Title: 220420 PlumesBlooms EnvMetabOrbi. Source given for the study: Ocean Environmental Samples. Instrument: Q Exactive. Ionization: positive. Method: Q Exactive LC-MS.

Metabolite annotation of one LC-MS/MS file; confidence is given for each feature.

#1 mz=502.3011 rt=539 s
mz 81.0700 intens 8 [C6H9+]
mz 87.0442 intens 20 [C4H7O2+]
mz 91.0544 intens 8 [C7H7+]
mz 93.0699 intens 9 [C7H9+]
mz 95.0857 intens 9 [C7H11+]
mz 103.0391 intens 27 [C4H7O3+]
mz 104.1071 intens 9
mz 105.0699 intens 9 [C8H9+]
mz 107.0855 intens 8 [C8H11+]
mz 111.1169 intens 17 [C8H15+]
mz 121.0648 intens 12 [C8H9O+]
mz 121.1014 intens 15 [C9H13+]
mz 131.0857 intens 8 [C10H11+]
mz 133.1014 intens 12 [C10H13+]
mz 135.0805 intens 13 [C9H11O+]
mz 139.1118 intens 33 [C9H15O+]
mz 147.1169 intens 9 [C11H15+]
mz 149.0963 intens 11 [C10H13O+]
mz 157.1224 intens 24 [C9H17O2+]
mz 177.0913 intens 10 [C11H13O2+]
mz 184.0733 intens 12 [C9H12O4+•]
mz 197.1173 intens 16 [C11H17O3+]
mz 213.1640 intens 14 [C16H21+]
mz 313.2739 intens 10 [C19H37O3+]
mz 335.2220 intens 10 [C20H31O4+]
mz 421.2591 intens 24 [C24H37O6+ (loss of CH7NO3)]
mz 449.2565 intens 12
mz 467.2648 intens 100 [C25H39O8+ (loss of H2O + NH3)]
What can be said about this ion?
Likely formula C25H40O9 ([M+NH4]+, ion C25H44NO9+). Confidence 0.90.

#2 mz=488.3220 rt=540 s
mz 83.0858 intens 19 [C6H11+]
mz 87.0442 intens 67 [C4H7O2+]
mz 89.0599 intens 25 [C4H9O2+]
mz 93.0700 intens 12 [C7H9+]
mz 103.0391 intens 100 [C4H7O3+]
mz 109.0651 intens 15 [C7H9O+]
mz 121.0649 intens 39 [C8H9O+]
mz 131.0703 intens 28 [C6H11O3+]
mz 133.0649 intens 20 [C9H9O+]
mz 135.0806 intens 34 [C9H11O+]
mz 143.1434 intens 14 [C9H19O+]
mz 147.0655 intens 12 [C6H11O4+]
mz 147.0805 intens 31 [C10H11O+]
mz 149.0961 intens 21 [C10H13O+]
mz 159.0806 intens 14 [C11H11O+]
mz 161.0963 intens 22 [C11H13O+]
mz 165.0911 intens 19 [C10H13O2+]
mz 173.0962 intens 11 [C12H13O+]
mz 175.1116 intens 14 [C12H15O+]
mz 177.0913 intens 18 [C11H13O2+]
mz 191.1072 intens 12 [C12H15O2+]
mz 197.1173 intens 26 [C11H17O3+]
mz 223.1329 intens 17 [C13H19O3+]
mz 289.2169 intens 20
mz 321.2431 intens 18 [C20H33O3+]
mz 329.1604 intens 19 [C16H25O7+]
mz 369.1923 intens 15
mz 397.2222 intens 18
Annotation?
Likely formula C25H42O8 ([M+NH4]+, ion C25H46NO8+). Confidence 0.96.

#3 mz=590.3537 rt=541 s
mz 87.0442 intens 85 [C4H7O2+]
mz 89.0599 intens 23 [C4H9O2+]
mz 91.0542 intens 11 [C7H7+]
mz 93.0700 intens 9 [C7H9+]
mz 103.0391 intens 100 [C4H7O3+]
mz 107.0857 intens 12 [C8H11+]
mz 111.1169 intens 23 [C8H15+]
mz 117.0545 intens 10 [C5H9O3+]
mz 121.0650 intens 27 [C8H9O+]
mz 121.1013 intens 13 [C9H13+]
mz 131.0705 intens 51 [C6H11O3+]
mz 133.0860 intens 14 [C6H13O3+]
mz 135.0804 intens 31 [C9H11O+]
mz 139.1118 intens 30 [C9H15O+]
mz 147.0439 intens 9 [C9H7O2+]
mz 147.0804 intens 10 [C10H11O+]
mz 157.1223 intens 20 [C9H17O2+]
mz 161.0965 intens 9 [C11H13O+]
mz 165.0911 intens 13 [C10H13O2+]
mz 175.0968 intens 40 [C8H15O4+]
mz 177.0910 intens 11 [C11H13O2+]
mz 179.1070 intens 11 [C11H15O2+]
mz 183.1381 intens 13 [C11H19O2+]
mz 285.1670 intens 8
mz 321.2070 intens 11 [C19H29O4+]
mz 509.3123 intens 22 [C28H45O8+ (loss of CH7NO3)]
mz 555.3168 intens 94 [C29H47O10+ (loss of H2O + NH3)]
mz 590.3527 intens 11 [C29H52NO11+ (precursor)]
What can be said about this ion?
Likely formula C29H48O11 ([M+NH4]+, ion C29H52NO11+). Confidence 0.97.

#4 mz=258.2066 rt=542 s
mz 81.0701 intens 9 [C6H9+]
mz 83.0857 intens 7 [C6H11+]
mz 93.0700 intens 4
mz 95.0856 intens 8 [C7H11+]
mz 97.0650 intens 3
mz 97.1014 intens 5 [C7H13+]
mz 107.0855 intens 8 [C8H11+]
mz 109.1012 intens 3
mz 111.0805 intens 3
mz 121.1013 intens 7 [C9H13+]
mz 135.1170 intens 3
mz 163.1483 intens 21 [C12H19+ (loss of C2H9NO3)]
mz 173.1328 intens 8 [C13H17+ (loss of CH11NO3)]
mz 180.1748 intens 22 [C12H22N+ (loss of C2H6O3)]
mz 181.1588 intens 9 [C12H21O+ (loss of C2H7NO2)]
mz 198.1852 intens 4 [C12H24NO+ (loss of C2H4O2)]
mz 208.1698 intens 11 [C13H22NO+ (loss of CH6O2)]
mz 223.1695 intens 14 [C14H23O2+ (loss of H2O + NH3)]
mz 226.1804 intens 100 [C13H24NO2+ (loss of CH4O)]
mz 241.1797 intens 5 [C14H25O3+ (loss of NH3)]
What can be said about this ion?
Composition C14H28NO3+; not identified further. Confidence 1.00.

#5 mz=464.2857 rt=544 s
mz 79.0545 intens 5 [C6H7+]
mz 81.0700 intens 4 [C6H9+]
mz 83.0858 intens 10 [C6H11+]
mz 93.0700 intens 5 [C7H9+]
mz 97.1013 intens 49 [C7H13+]
mz 107.0856 intens 19 [C8H11+]
mz 109.1013 intens 4
mz 125.0962 intens 82 [C8H13O+]
mz 135.0805 intens 15 [C9H11O+]
mz 143.1068 intens 5 [C8H15O2+]
mz 153.0911 intens 16 [C9H13O2+]
mz 157.1224 intens 3
mz 171.1018 intens 32 [C9H15O3+]
mz 185.1172 intens 4 [C10H17O3+]
mz 189.1122 intens 57 [C9H17O4+]
mz 203.1278 intens 32 [C10H19O4+]
mz 227.1280 intens 99 [C12H19O4+]
mz 245.1386 intens 100 [C12H21O5+]
mz 259.1542 intens 70 [C13H23O5+]
mz 397.2233 intens 6 [C21H33O7+ (loss of CH9NO2)]
mz 429.2489 intens 62 [C22H37O8+ (loss of H2O + NH3)]
What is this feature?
Likely formula C22H38O9 ([M+NH4]+, ion C22H42NO9+). Confidence 1.00.
Structure candidates for C22H38O9 [M+NH4]+, most likely first: 0.05 COC(=O)CCCCCCCC(=O)OCC(O)COC(=O)CCCCCCCC(=O)O (in silico) | 0.04 COC(=O)CCCCCCCC(=O)OC(CO)COC(=O)CCCCCCCC(=O)O (in silico) | 0.04 COC(=O)CCCCCCCC(=O)OCC(CO)OC(=O)CCCCCCCC(=O)O (in silico) | 0.87 not listed

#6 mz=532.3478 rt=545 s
mz 83.0857 intens 14 [C6H11+]
mz 87.0442 intens 51 [C4H7O2+]
mz 89.0598 intens 20 [C4H9O2+]
mz 93.0699 intens 6 [C7H9+]
mz 103.0391 intens 100 [C4H7O3+]
mz 121.0649 intens 41 [C8H9O+]
mz 125.1326 intens 7 [C9H17+]
mz 131.0704 intens 30 [C6H11O3+]
mz 133.0650 intens 12 [C9H9O+]
mz 133.0860 intens 17 [C6H13O3+]
mz 135.0805 intens 23 [C9H11O+]
mz 143.1433 intens 8 [C9H19O+]
mz 147.0654 intens 9 [C6H11O4+]
mz 147.0807 intens 16 [C10H11O+]
mz 149.0963 intens 10 [C10H13O+]
mz 159.0806 intens 7 [C11H11O+]
mz 161.0962 intens 10 [C11H13O+]
mz 165.0912 intens 27 [C10H13O2+]
mz 175.0968 intens 9 [C8H15O4+]
mz 177.0909 intens 6 [C11H13O2+]
mz 179.1068 intens 15 [C11H15O2+]
mz 209.1176 intens 10 [C12H17O3+]
mz 221.1174 intens 10 [C13H17O3+]
mz 241.1436 intens 20 [C13H21O4+]
mz 245.1899 intens 5 [C17H25O+]
mz 289.2163 intens 7 [C19H29O2+]
mz 373.1855 intens 19 [C18H29O8+]
mz 515.3248 intens 6
Identity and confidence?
Likely formula C27H46O9 ([M+NH4]+, ion C27H50NO9+). Confidence 0.92.

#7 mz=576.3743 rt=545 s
mz 83.0857 intens 9 [C6H11+]
mz 87.0442 intens 51 [C4H7O2+]
mz 89.0598 intens 20 [C4H9O2+]
mz 93.0699 intens 6 [C7H9+]
mz 103.0390 intens 100 [C4H7O3+]
mz 121.0648 intens 37 [C8H9O+]
mz 131.0703 intens 27 [C6H11O3+]
mz 133.0649 intens 12 [C9H9O+]
mz 133.0860 intens 15 [C6H13O3+]
mz 135.0805 intens 14 [C9H11O+]
mz 143.1433 intens 5 [C9H19O+]
mz 147.0654 intens 11 [C6H11O4+]
mz 147.0805 intens 14 [C10H11O+]
mz 149.0963 intens 5 [C10H13O+]
mz 159.0806 intens 5 [C11H11O+]
mz 161.0960 intens 7 [C11H13O+]
mz 165.0911 intens 20 [C10H13O2+]
mz 175.0967 intens 12 [C8H15O4+]
mz 177.0910 intens 6 [C11H13O2+]
mz 179.1066 intens 7 [C11H15O2+]
mz 191.1071 intens 4 [C12H15O2+]
mz 209.1172 intens 9 [C12H17O3+]
mz 235.1155 intens 5
mz 245.1904 intens 5 [C17H25O+]
mz 285.1700 intens 7 [C15H25O5+]
mz 289.2162 intens 10 [C19H29O2+]
mz 417.2121 intens 8 [C20H33O9+]
mz 559.3492 intens 6 [C29H51O10+ (loss of NH3)]
What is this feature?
Likely formula C29H50O10 ([M+NH4]+, ion C29H54NO10+). Confidence 0.98.

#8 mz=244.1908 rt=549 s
mz 83.0856 intens 4 [C6H11+]
mz 97.1012 intens 4
mz 100.0393 intens 9 [C4H6NO2+]
mz 115.0389 intens 8 [C5H7O3+]
mz 130.1590 intens 12 [C8H20N+]
mz 156.1019 intens 20 [C8H14NO2+ (loss of C5H12O)]
mz 212.1644 intens 100 [C12H22NO2+ (loss of CH4O)]
mz 226.2529 intens 49
mz 244.1908 intens 7 [C13H26NO3+ (precursor)]
Which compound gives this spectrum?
Likely formula C13H25NO3 ([M+H]+, ion C13H26NO3+). Confidence 0.96.
Structure candidates for C13H25NO3 [M+H]+, most likely first: 0.24 methyl 4-[bis(2-methylpropyl)amino]-4-oxobutanoate, COC(=O)CCC(=O)N(CC(C)C)CC(C)C | 0.15 CCCCN(CCCC)C(=O)CCC(=O)OC (in silico) | 0.61 not listed

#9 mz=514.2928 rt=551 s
mz 86.0965 intens 27 [C5H12N+]
mz 104.1069 intens 97 [C5H14NO+]
mz 124.9997 intens 12 [C2H6O4P+]
mz 184.0732 intens 100 [C5H15NO4P+]
mz 496.2820 intens 6 [C26H43NO6P+ (loss of H2O)]
mz 514.2925 intens 11 [C26H45NO7P+ (precursor)]
Best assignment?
lysophosphatidylcholine; LPC 18:5; C26H44NO7P; [M+H]+.

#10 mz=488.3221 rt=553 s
mz 83.0857 intens 33 [C6H11+]
mz 87.0442 intens 81 [C4H7O2+]
mz 89.0598 intens 27 [C4H9O2+]
mz 103.0390 intens 100 [C4H7O3+]
mz 109.0649 intens 12 [C7H9O+]
mz 121.0649 intens 53 [C8H9O+]
mz 125.1325 intens 12 [C9H17+]
mz 131.0704 intens 28 [C6H11O3+]
mz 133.0649 intens 17 [C9H9O+]
mz 133.0859 intens 11 [C6H13O3+]
mz 135.0805 intens 44 [C9H11O+]
mz 143.1068 intens 13 [C8H15O2+]
mz 143.1432 intens 26 [C9H19O+]
mz 147.0654 intens 11 [C6H11O4+]
mz 147.0805 intens 18 [C10H11O+]
mz 149.0963 intens 24 [C10H13O+]
mz 159.0806 intens 14 [C11H11O+]
mz 161.0962 intens 14 [C11H13O+]
mz 165.0912 intens 25 [C10H13O2+]
mz 177.0911 intens 26 [C11H13O2+]
mz 179.1068 intens 17 [C11H15O2+]
mz 189.1044 intens 14
mz 197.1173 intens 51 [C11H17O3+]
mz 209.1171 intens 17 [C12H17O3+]
mz 265.1433 intens 20 [C15H21O4+]
mz 283.1523 intens 11
mz 329.1597 intens 56 [C16H25O7+]
mz 393.2283 intens 10 [C22H33O6+ (loss of C3H13NO2)]
Which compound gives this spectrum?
Likely formula C25H42O8 ([M+NH4]+, ion C25H46NO8+). Confidence 0.95.

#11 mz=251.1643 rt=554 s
mz 98.9842 intens 14
mz 131.0856 intens 24 [C10H11+]
mz 145.1013 intens 20 [C11H13+]
mz 149.0962 intens 4
mz 159.1169 intens 3
mz 177.0911 intens 21 [C11H13O2+ (loss of C4H10O)]
mz 187.1482 intens 29 [C14H19+ (loss of CH2O2 + H2O)]
mz 191.1066 intens 4 [C12H15O2+ (loss of C3H8O)]
mz 205.1588 intens 10 [C14H21O+ (loss of CH2O2)]
mz 233.1538 intens 100 [C15H21O2+ (loss of H2O)]
Best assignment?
Likely formula C15H22O3 ([M+H]+, ion C15H23O3+). Confidence 0.88.

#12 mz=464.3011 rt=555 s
mz 81.0701 intens 28 [C6H9+]
mz 93.0700 intens 29 [C7H9+]
mz 95.0856 intens 40 [C7H11+]
mz 106.0499 intens 56 [C3H8NO3+]
mz 107.0856 intens 65 [C8H11+]
mz 109.1013 intens 100 [C8H13+]
mz 119.0856 intens 31 [C9H11+]
mz 121.1013 intens 78 [C9H13+]
mz 123.1169 intens 25 [C9H15+]
mz 133.1012 intens 45 [C10H13+]
mz 135.0805 intens 35 [C9H11O+]
mz 135.1169 intens 91 [C10H15+]
mz 145.1012 intens 45 [C11H13+]
mz 147.1169 intens 51 [C11H15+]
mz 149.0962 intens 26 [C10H13O+]
mz 151.1119 intens 70 [C10H15O+]
mz 157.1012 intens 29 [C12H13+]
mz 159.1169 intens 60 [C12H15+]
mz 161.1326 intens 35 [C12H17+]
mz 171.1169 intens 60 [C13H15+]
mz 173.1326 intens 44 [C13H17+]
mz 177.1275 intens 26 [C12H17O+]
mz 185.1326 intens 60 [C14H17+]
mz 214.1439 intens 34 [C11H20NO3+]
mz 241.1953 intens 39 [C18H25+]
mz 346.2379 intens 37 [C21H32NO3+]
mz 428.2799 intens 81 [C26H38NO4+ (loss of 2 H2O)]
mz 446.2906 intens 49 [C26H40NO5+ (loss of H2O)]
What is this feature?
Composition C26H42NO6+; not identified further. Confidence 1.00.

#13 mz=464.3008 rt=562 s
mz 81.0701 intens 24 [C6H9+]
mz 83.0493 intens 23 [C5H7O+]
mz 93.0700 intens 29 [C7H9+]
mz 95.0856 intens 36 [C7H11+]
mz 106.0500 intens 54 [C3H8NO3+]
mz 107.0856 intens 59 [C8H11+]
mz 109.1013 intens 100 [C8H13+]
mz 119.0856 intens 27 [C9H11+]
mz 121.1012 intens 77 [C9H13+]
mz 133.1012 intens 41 [C10H13+]
mz 135.0805 intens 28 [C9H11O+]
mz 135.1168 intens 89 [C10H15+]
mz 145.1013 intens 41 [C11H13+]
mz 147.1169 intens 41 [C11H15+]
mz 149.0962 intens 25 [C10H13O+]
mz 151.1118 intens 73 [C10H15O+]
mz 157.1013 intens 26 [C12H13+]
mz 159.1169 intens 61 [C12H15+]
mz 161.1326 intens 29 [C12H17+]
mz 171.1169 intens 51 [C13H15+]
mz 173.1326 intens 42 [C13H17+]
mz 177.1275 intens 25 [C12H17O+]
mz 185.1326 intens 57 [C14H17+]
mz 214.1438 intens 28 [C11H20NO3+]
mz 241.1952 intens 37 [C18H25+]
mz 346.2379 intens 28 [C21H32NO3+]
mz 428.2799 intens 65 [C26H38NO4+ (loss of 2 H2O)]
mz 446.2904 intens 47 [C26H40NO5+ (loss of H2O)]
Identity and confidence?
Composition C26H42NO6+; not identified further. Confidence 1.00.

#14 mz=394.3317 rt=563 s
mz 81.0702 intens 2 [C6H9+]
mz 88.0758 intens 2 [C4H10NO+]
mz 95.0856 intens 1 [C7H11+]
mz 96.0807 intens 1 [C6H10N+]
mz 98.0965 intens 18 [C6H12N+]
mz 100.1122 intens 1 [C6H14N+]
mz 111.0442 intens 1 [C6H7O2+]
mz 112.1121 intens 1 [C7H14N+]
mz 114.0914 intens 2 [C6H12NO+]
mz 116.1071 intens 9 [C6H14NO+]
mz 126.0526 intens 1
mz 134.1176 intens 1
mz 138.1277 intens 1 [C9H16N+]
mz 149.0962 intens 1
mz 156.1385 intens 14 [C9H18NO+]
mz 174.1490 intens 30 [C9H20NO2+]
mz 183.1745 intens 2 [C12H23O+]
mz 217.1352 intens 1
mz 261.2215 intens 2 [C18H29O+]
mz 291.2484 intens 1
mz 309.2198 intens 1
mz 317.2119 intens 1
mz 336.3081 intens 2
mz 345.1700 intens 1
mz 359.1848 intens 1
mz 376.3213 intens 17 [C24H42NO2+ (loss of H2O)]
mz 377.1957 intens 1
mz 394.3322 intens 100 [C24H44NO3+ (precursor)]
What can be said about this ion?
Likely formula C24H43NO3 ([M+H]+, ion C24H44NO3+). Confidence 0.89.

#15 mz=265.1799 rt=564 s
mz 93.0700 intens 2 [C7H9+]
mz 95.0856 intens 3 [C7H11+]
mz 105.0699 intens 2 [C8H9+]
mz 107.0856 intens 3 [C8H11+]
mz 109.1010 intens 2 [C8H13+]
mz 119.0858 intens 3 [C9H11+]
mz 121.1012 intens 3 [C9H13+]
mz 131.0857 intens 3 [C10H11+]
mz 133.1013 intens 3 [C10H13+]
mz 135.0806 intens 4 [C9H11O+]
mz 145.1013 intens 12 [C11H13+]
mz 159.1170 intens 11 [C12H15+]
mz 163.0755 intens 4 [C10H11O2+]
mz 163.1119 intens 3 [C11H15O+]
mz 173.1327 intens 3 [C13H17+ (loss of C3H8O3)]
mz 177.0912 intens 6 [C11H13O2+ (loss of C5H12O)]
mz 177.1275 intens 2 [C12H17O+ (loss of C4H8O2)]
mz 187.1117 intens 3 [C13H15O+ (loss of C3H10O2)]
mz 187.1480 intens 2 [C14H19+ (loss of C2H6O3)]
mz 191.1068 intens 7 [C12H15O2+ (loss of C4H10O)]
mz 201.1637 intens 12 [C15H21+ (loss of CH2O2 + H2O)]
mz 205.1225 intens 6 [C13H17O2+ (loss of C3H8O)]
mz 219.1382 intens 29 [C14H19O2+ (loss of C2H6O)]
mz 219.1722 intens 7
mz 233.1539 intens 4 [C15H21O2+ (loss of CH4O)]
mz 247.1694 intens 49 [C16H23O2+ (loss of H2O)]
mz 250.1567 intens 3
mz 265.1802 intens 100 [C16H25O3+ (precursor)]
What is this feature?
Likely formula C16H24O3 ([M+H]+, ion C16H25O3+). Confidence 0.87.

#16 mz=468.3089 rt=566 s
mz 86.0966 intens 15 [C5H12N+]
mz 95.0857 intens 3
mz 104.1071 intens 61 [C5H14NO+]
mz 109.1013 intens 3
mz 125.0000 intens 6 [C2H6O4P+]
mz 133.1014 intens 3
mz 184.0735 intens 100 [C5H15NO4P+]
mz 219.0574 intens 4
mz 450.2989 intens 7 [C22H45NO6P+ (loss of H2O)]
mz 468.3098 intens 15 [C22H47NO7P+ (precursor)]
Which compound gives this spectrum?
lysophosphatidylcholine; LPC 14:0; C22H46NO7P; [M+H]+. Branching and the place of the chain on the backbone are not determined.

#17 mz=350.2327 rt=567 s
mz 81.0700 intens 12 [C6H9+]
mz 95.0857 intens 12 [C7H11+]
mz 98.0965 intens 57
mz 107.0855 intens 13 [C8H11+]
mz 109.1012 intens 11 [C8H13+]
mz 113.0598 intens 22 [C6H9O2+]
mz 116.1070 intens 58
mz 119.0859 intens 11 [C9H11+]
mz 121.1011 intens 11 [C9H13+]
mz 133.1013 intens 11 [C10H13+]
mz 151.0966 intens 17 [C6H15O4+]
mz 171.1168 intens 12 [C13H15+]
mz 173.1323 intens 12 [C13H17+]
mz 213.1284 intens 11
mz 215.1432 intens 17 [C15H19O+]
mz 250.1772 intens 12
mz 255.1736 intens 12
mz 269.1900 intens 18 [C19H25O+ (loss of CH7NO3)]
mz 273.1846 intens 18 [C18H25O2+ (loss of C2H7NO2)]
mz 287.1642 intens 15 [C18H23O3+ (loss of C2H9NO)]
mz 287.2005 intens 25 [C19H27O2+ (loss of CH5NO2)]
mz 297.1847 intens 30 [C20H25O2+ (loss of 2 H2O + NH3)]
mz 301.1437 intens 10
mz 315.1592 intens 14
mz 315.1950 intens 100 [C20H27O3+ (loss of H2O + NH3)]
mz 333.1692 intens 23
mz 333.2064 intens 61 [C20H29O4+ (loss of NH3)]
mz 350.2326 intens 22 [C20H32NO4+ (precursor)]
What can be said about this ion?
Composition C20H32NO4+; not identified further. Confidence 1.00.

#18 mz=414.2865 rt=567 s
mz 106.0652 intens 59 [C7H8N+]
mz 132.0445 intens 14 [C8H6NO+]
mz 205.1340 intens 4
mz 225.1024 intens 4
mz 298.1916 intens 100 [C18H24N3O+]
mz 324.1708 intens 24
mz 397.2602 intens 11 [C23H33N4O2+ (loss of NH3)]
Which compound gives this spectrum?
Likely formula C23H32N4O2 ([M+NH4]+, ion C23H36N5O2+). Confidence 0.97.
Structure candidates for C23H32N4O2 [M+NH4]+, most likely first: 0.47 CCCCNC(=O)Nc1ccc(Cc2ccc(NC(=O)NCCCC)cc2)cc1 | 0.16 CC(C)CNC(=O)Nc1ccc(Cc2ccc(NC(=O)NCC(C)C)cc2)cc1 | 0.37 not listed

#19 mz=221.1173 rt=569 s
mz 81.0702 intens 4
mz 95.0492 intens 14 [C6H7O+]
mz 105.0700 intens 6 [C8H9+]
mz 109.0649 intens 6 [C7H9O+]
mz 119.0492 intens 4
mz 119.0855 intens 8 [C9H11+]
mz 133.1013 intens 8 [C10H13+ (loss of C3H4O3)]
mz 137.0598 intens 49 [C8H9O2+ (loss of C5H8O)]
mz 145.1013 intens 5 [C11H13+ (loss of C2H4O3)]
mz 147.0804 intens 5 [C10H11O+ (loss of C3H6O2)]
mz 147.1169 intens 7 [C11H15+ (loss of C2H2O3)]
mz 151.0756 intens 5 [C9H11O2+ (loss of C4H6O)]
mz 161.0961 intens 8 [C11H13O+ (loss of C2H4O2)]
mz 161.1326 intens 18
mz 163.1118 intens 4 [C11H15O+ (loss of C2H2O2)]
mz 165.0547 intens 100 [C9H9O3+ (loss of C4H8)]
mz 175.1120 intens 4 [C12H15O+ (loss of CH2O2)]
mz 179.1067 intens 39 [C11H15O2+ (loss of C2H2O)]
mz 179.1413 intens 3
mz 189.1275 intens 3
mz 203.1064 intens 6 [C13H15O2+ (loss of H2O)]
mz 203.1432 intens 6
mz 221.1180 intens 34 [C13H17O3+ (precursor)]
Best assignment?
Composition C13H17O3+; not identified further. Confidence 1.00.

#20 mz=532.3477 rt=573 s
mz 87.0442 intens 6 [C4H7O2+]
mz 89.0598 intens 4
mz 117.0547 intens 100 [C5H9O3+]
mz 121.0648 intens 6 [C8H9O+]
mz 129.0911 intens 6 [C7H13O2+]
mz 131.0704 intens 3
mz 133.0649 intens 9 [C9H9O+]
mz 135.0805 intens 4
mz 147.0805 intens 8 [C10H11O+]
mz 161.0814 intens 9 [C7H13O4+]
mz 175.1118 intens 8 [C12H15O+]
mz 219.1384 intens 3
mz 231.1746 intens 12 [C16H23O+]
mz 275.2008 intens 15 [C18H27O2+]
mz 319.2272 intens 4
mz 497.3127 intens 4
mz 532.3538 intens 5 [C27H50NO9+ (precursor)]
Best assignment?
Likely formula C27H46O9 ([M+NH4]+, ion C27H50NO9+). Confidence 0.98.

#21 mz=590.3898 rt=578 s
mz 83.0857 intens 5 [C6H11+]
mz 87.0442 intens 7 [C4H7O2+]
mz 89.0598 intens 6 [C4H9O2+]
mz 117.0547 intens 100 [C5H9O3+]
mz 121.0649 intens 18 [C8H9O+]
mz 133.0649 intens 7 [C9H9O+]
mz 133.0860 intens 4
mz 135.0805 intens 4
mz 147.0805 intens 8 [C10H11O+]
mz 161.0810 intens 11 [C7H13O4+]
mz 161.0962 intens 5 [C11H13O+]
mz 165.0912 intens 10 [C10H13O2+]
mz 209.1171 intens 4 [C12H17O3+]
mz 245.1905 intens 3
mz 289.2163 intens 5 [C19H29O2+]
Which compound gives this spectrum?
Best ion formula, uncertain: C30H56NO10+. Confidence 0.56.

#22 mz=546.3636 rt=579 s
mz 83.0858 intens 7 [C6H11+]
mz 87.0442 intens 6 [C4H7O2+]
mz 89.0599 intens 5 [C4H9O2+]
mz 117.0547 intens 100 [C5H9O3+]
mz 121.0649 intens 19 [C8H9O+]
mz 133.0650 intens 6 [C9H9O+]
mz 133.0861 intens 4
mz 135.0805 intens 4
mz 147.0806 intens 8 [C10H11O+]
mz 161.0811 intens 10 [C7H13O4+]
mz 161.0962 intens 4 [C11H13O+]
mz 165.0912 intens 12 [C10H13O2+]
mz 209.1171 intens 4 [C12H17O3+]
mz 289.2166 intens 5 [C19H29O2+]
Identity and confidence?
Likely formula C28H48O9 ([M+NH4]+, ion C28H52NO9+). Confidence 0.90.
